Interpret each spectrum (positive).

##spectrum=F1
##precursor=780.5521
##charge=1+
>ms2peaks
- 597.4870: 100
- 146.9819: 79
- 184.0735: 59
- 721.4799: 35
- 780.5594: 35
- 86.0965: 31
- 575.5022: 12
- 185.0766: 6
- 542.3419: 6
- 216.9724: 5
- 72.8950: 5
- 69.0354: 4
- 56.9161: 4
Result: Likely formula C42H80NO8P ([M+Na]+, ion C42H80NNaO8P+).
Peak assignments: 86.0965 C5H12N+; 146.9819 C2H5NaO4P+; 721.4799 C39H71NaO8P+ loss of C3H9N; 780.5594 C42H80NNaO8P+ precursor

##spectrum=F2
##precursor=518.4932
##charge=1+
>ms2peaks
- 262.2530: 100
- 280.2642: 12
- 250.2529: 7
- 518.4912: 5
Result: The ion is C34H64NO2+. Likely class: Sphingolipids.
Peak assignments: 250.2529 C17H32N+; 262.2530 C18H32N+; 280.2642 C18H34NO+; 518.4912 C34H64NO2+ precursor

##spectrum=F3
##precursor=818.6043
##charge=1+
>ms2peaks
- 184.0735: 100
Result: [M+H]+ of PC O-40:7, C48H84NO7P (rule-based lipid annotation). Sum composition; the individual chains are not resolved.
Peak assignments: 184.0735 C5H15NO4P+

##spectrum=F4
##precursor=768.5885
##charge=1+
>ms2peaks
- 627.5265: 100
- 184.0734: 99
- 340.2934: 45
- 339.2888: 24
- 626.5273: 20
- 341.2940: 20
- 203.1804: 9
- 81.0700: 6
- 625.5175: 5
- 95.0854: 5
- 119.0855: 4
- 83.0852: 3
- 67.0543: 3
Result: [M+H]+ of PC O-36:4, C44H82NO7P (rule-based lipid annotation).
Peak assignments: 81.0700 C6H9+; 95.0854 C7H11+; 119.0855 C9H11+; 184.0734 C5H15NO4P+; 203.1804 C15H23+; 339.2888 C21H39O3+; 626.5273 C37H73NO4P+

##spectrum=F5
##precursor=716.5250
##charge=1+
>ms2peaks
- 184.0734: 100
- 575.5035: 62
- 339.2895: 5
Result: The ion is C39H75NO8P+.
Peak assignments: 184.0734 C5H15NO4P+; 339.2895 C21H39O3+; 575.5035 C37H67O4+

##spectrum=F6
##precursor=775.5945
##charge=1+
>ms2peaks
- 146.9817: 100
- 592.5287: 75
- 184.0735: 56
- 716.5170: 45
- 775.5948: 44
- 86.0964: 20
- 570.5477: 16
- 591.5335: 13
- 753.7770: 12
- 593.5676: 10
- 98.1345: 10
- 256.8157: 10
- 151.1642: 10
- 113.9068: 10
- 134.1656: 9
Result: Unassigned.

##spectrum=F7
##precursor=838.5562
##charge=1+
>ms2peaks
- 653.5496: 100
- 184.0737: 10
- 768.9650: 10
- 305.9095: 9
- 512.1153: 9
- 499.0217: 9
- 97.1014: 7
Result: [M+H]+ of PS 40:5, C46H80NO10P (rule-based lipid annotation). Sum composition; the individual chains are not resolved.
Peak assignments: 97.1014 C7H13+

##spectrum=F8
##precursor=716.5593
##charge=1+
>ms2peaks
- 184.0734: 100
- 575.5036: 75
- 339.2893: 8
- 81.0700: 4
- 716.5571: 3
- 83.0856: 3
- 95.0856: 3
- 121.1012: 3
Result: Level 3: PC O-32:2 | C40H78NO7P | [M+H]+. Sum composition; the individual chains are not resolved.
Peak assignments: 184.0734 C5H15NO4P+; 339.2893 C21H39O3+; 575.5036 C37H67O4+; 716.5571 C40H79NO7P+ precursor

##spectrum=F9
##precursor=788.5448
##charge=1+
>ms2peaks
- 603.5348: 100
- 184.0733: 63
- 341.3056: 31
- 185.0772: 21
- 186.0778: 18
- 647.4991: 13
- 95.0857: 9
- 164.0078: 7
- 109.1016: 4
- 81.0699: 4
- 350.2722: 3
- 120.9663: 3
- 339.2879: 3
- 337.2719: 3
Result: [M+H]+ of PS 36:2, C42H78NO10P (rule-based lipid annotation). Only the total of carbons and double bonds is known.
Peak assignments: 95.0857 C7H11+; 109.1016 C8H13+; 341.3056 C21H41O3+; 603.5348 C39H71O4+; 647.4991 C36H72O7P+

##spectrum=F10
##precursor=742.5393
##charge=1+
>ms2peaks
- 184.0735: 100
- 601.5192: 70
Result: The ion is C41H77NO8P+. Likely class: Glycerophospholipids.
Peak assignments: 184.0735 C5H15NO4P+; 601.5192 C39H69O4+

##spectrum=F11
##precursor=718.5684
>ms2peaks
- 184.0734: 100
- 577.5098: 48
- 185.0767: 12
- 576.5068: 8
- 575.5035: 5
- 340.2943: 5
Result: No annotation.

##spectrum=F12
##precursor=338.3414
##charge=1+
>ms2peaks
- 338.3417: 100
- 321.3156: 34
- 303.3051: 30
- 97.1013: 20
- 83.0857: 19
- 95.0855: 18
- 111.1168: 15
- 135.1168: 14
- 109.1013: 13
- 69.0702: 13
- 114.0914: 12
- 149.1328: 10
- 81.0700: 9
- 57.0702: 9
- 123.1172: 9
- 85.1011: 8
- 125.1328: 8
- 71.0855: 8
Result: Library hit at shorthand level: FA 22:1 amide | C22H43NO | [M+H]+.
Peak assignments: 57.0702 C4H9+; 69.0702 C5H9+; 71.0855 C5H11+; 81.0700 C6H9+; 83.0857 C6H11+; 85.1011 C6H13+; 95.0855 C7H11+; 97.1013 C7H13+; 109.1013 C8H13+; 111.1168 C8H15+; 114.0914 C6H12NO+; 123.1172 C9H15+; 125.1328 C9H17+; 135.1168 C10H15+; 149.1328 C11H17+; 303.3051 C22H39+ loss of H2O + NH3; 321.3156 C22H41O+ loss of NH3; 338.3417 C22H44NO+ precursor

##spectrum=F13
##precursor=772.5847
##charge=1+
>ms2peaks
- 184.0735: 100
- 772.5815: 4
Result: Likely formula C43H82NO8P ([M+H]+, ion C43H83NO8P+).
Peak assignments: 184.0735 C5H15NO4P+; 772.5815 C43H83NO8P+ precursor

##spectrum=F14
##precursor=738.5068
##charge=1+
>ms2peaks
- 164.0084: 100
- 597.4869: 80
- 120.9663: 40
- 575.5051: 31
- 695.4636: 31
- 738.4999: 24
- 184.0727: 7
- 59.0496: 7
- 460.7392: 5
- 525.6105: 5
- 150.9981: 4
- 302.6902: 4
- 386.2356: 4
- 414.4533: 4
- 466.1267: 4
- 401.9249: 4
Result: The ion is C39H74NNaO8P+.
Peak assignments: 59.0496 C3H7O+; 164.0084 C2H8NNaO4P+; 575.5051 C37H67O4+; 695.4636 C37H69NaO8P+ loss of C2H5N; 738.4999 C39H74NNaO8P+ precursor

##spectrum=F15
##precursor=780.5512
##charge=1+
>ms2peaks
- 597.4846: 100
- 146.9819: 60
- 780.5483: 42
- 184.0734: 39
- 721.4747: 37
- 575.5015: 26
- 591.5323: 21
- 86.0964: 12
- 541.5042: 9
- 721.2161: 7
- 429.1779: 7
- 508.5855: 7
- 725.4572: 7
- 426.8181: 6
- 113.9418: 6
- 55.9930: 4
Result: Likely formula C42H80NO8P ([M+Na]+, ion C42H80NNaO8P+). Likely class: Glycerophospholipids.
Peak assignments: 86.0964 C5H12N+; 146.9819 C2H5NaO4P+; 780.5483 C42H80NNaO8P+ precursor

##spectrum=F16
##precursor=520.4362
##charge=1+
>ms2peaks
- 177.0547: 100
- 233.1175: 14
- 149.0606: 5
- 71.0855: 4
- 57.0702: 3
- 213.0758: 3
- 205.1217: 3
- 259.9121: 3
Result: Likely formula C32H54O4 ([M+NH4]+, ion C32H58NO4+).
Peak assignments: 149.0606 C9H9O2+; 177.0547 C10H9O3+; 233.1175 C14H17O3+

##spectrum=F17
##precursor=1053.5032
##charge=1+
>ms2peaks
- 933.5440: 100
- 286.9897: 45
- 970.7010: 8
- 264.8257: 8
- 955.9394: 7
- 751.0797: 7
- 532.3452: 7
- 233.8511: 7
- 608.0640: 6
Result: Not annotated.

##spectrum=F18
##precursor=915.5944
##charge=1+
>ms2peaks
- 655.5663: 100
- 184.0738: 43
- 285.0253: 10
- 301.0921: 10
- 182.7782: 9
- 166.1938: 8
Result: Unassigned.

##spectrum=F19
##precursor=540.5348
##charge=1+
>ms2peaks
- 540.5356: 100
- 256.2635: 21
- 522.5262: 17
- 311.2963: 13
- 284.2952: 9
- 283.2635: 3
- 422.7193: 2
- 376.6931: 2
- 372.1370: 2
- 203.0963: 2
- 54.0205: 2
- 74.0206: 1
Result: The ion is C34H70NO3+.
Peak assignments: 256.2635 C16H34NO+; 283.2635 C18H35O2+; 284.2952 C18H38NO+; 522.5262 C34H68NO2+ loss of H2O; 540.5356 C34H70NO3+ precursor

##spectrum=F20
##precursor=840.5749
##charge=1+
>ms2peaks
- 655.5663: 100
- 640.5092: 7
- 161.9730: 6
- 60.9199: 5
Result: The ion is C46H83NO10P+. Likely class: Glycerophospholipids.
Peak assignments: 655.5663 C43H75O4+

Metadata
Organism: Homo sapiens
Acquired on: Thermo Q Exactive Orbitrap
Sample metadata: material: LNCaP AI cells; extract: butanol-methanol (1:1); strain: LNCaP AI; method: positive polarity, reversed-phase C18; chromatography: Reversed phase; Acquity CSH C18 (100 x 2.1mm, 1.7um)
Dataset: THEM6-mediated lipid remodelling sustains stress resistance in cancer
